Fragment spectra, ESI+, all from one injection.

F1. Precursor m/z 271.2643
55.0553 = 11 C4H7+
57.0710 = 51 C4H9+
69.0709 = 22 C5H9+
71.0865 = 32 C5H11+
73.0657 = 5 C4H9O+
81.0707 = 8 C6H9+
83.0863 = 18 C6H11+
85.1020 = 19 C6H13+
89.0604 = 6
95.0863 = 9 C7H11+
97.0656 = 9 C6H9O+
97.1017 = 14 C7H13+
103.0760 = 38 C5H11O2+
111.0808 = 6 C7H11O+
117.0915 = 25 C6H13O2+
131.1069 = 6 C7H15O2+
135.1169 = 5 C10H15+
271.2632 = 100 precursor
Which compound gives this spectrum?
Likely formula C17H34O2 ([M+H]+, ion C17H35O2+). Estimated probability 0.99. Eluted at 1044 s.
Candidates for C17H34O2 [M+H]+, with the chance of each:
- 38% Methyl hexadecanoate, CCCCCCCCCCCCCCCC(=O)OC
- 62% other

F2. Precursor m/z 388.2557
87.0449 = 5 C4H7O2+
89.0605 = 100 C4H9O2+
133.0861 = 61 C6H13O3+
177.1125 = 14 C8H17O4+
371.2269 = 4
Which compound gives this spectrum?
Octaethylene glycol, OCCOCCOCCOCCOCCOCCOCCOCCO; C16H34O9, [M+NH4]+. No standard was run. Estimated probability 0.91. Eluted at 1044 s.
Candidates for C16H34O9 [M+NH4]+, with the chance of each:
- 91% Octaethylene glycol, OCCOCCOCCOCCOCCOCCOCCOCCO
- 9% other

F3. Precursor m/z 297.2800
57.0709 = 55 C4H9+
67.0552 = 21 C5H7+
69.0707 = 70 C5H9+
71.0866 = 50 C5H11+
81.0710 = 71 C6H9+
83.0864 = 55 C6H11+
95.0863 = 58 C7H11+
97.0655 = 19 C6H9O+
97.1021 = 75 C7H13+
107.0862 = 20 C8H11+
109.1018 = 46 C8H13+
111.0808 = 17 C7H11O+
111.1174 = 24 C8H15+
121.1015 = 70 C9H13+
135.1171 = 100 C10H15+
149.1328 = 49 C11H17+
247.2424 = 79
265.2536 = 37 C18H33O+ (CH4O lost)
Identity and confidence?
Ion formula C19H37O2+; adduct and structure open. Class: Fatty Acyls. Estimated probability 1.00. Eluted at 1045 s.

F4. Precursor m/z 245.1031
55.0555 = 3
81.9297 = 2
83.0500 = 100 C5H7O+
113.0603 = 11 C6H9O2+
194.7664 = 2
203.0920 = 3
245.1017 = 22 precursor
Annotation?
Ion formula C11H17O6+; adduct and structure open. Estimated probability 0.99. Eluted at 1045 s.

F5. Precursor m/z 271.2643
55.0554 = 11 C4H7+
57.0710 = 45 C4H9+
69.0708 = 19 C5H9+
71.0865 = 26 C5H11+
73.0656 = 4 C4H9O+
81.0705 = 7 C6H9+
83.0863 = 20 C6H11+
85.1020 = 14 C6H13+
89.0606 = 7
95.0862 = 7 C7H11+
97.0653 = 5 C6H9O+
97.1018 = 14 C7H13+
103.0760 = 37 C5H11O2+
117.0914 = 20 C6H13O2+
121.1016 = 5 C9H13+
131.1068 = 6 C7H15O2+
135.1168 = 4 C10H15+
271.2632 = 100 precursor
What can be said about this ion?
Likely formula C17H34O2 ([M+H]+, ion C17H35O2+). Estimated probability 0.99. Eluted at 1046 s.
Candidates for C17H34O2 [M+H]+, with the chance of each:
- 38% Methyl hexadecanoate, CCCCCCCCCCCCCCCC(=O)OC
- 62% other

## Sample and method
Species: Streptomyces coelicolor
Instrument: Diones UltiMate 3000
Preparation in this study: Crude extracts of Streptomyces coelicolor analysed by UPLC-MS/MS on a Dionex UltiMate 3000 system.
Dataset: Streptomyces data August 2019
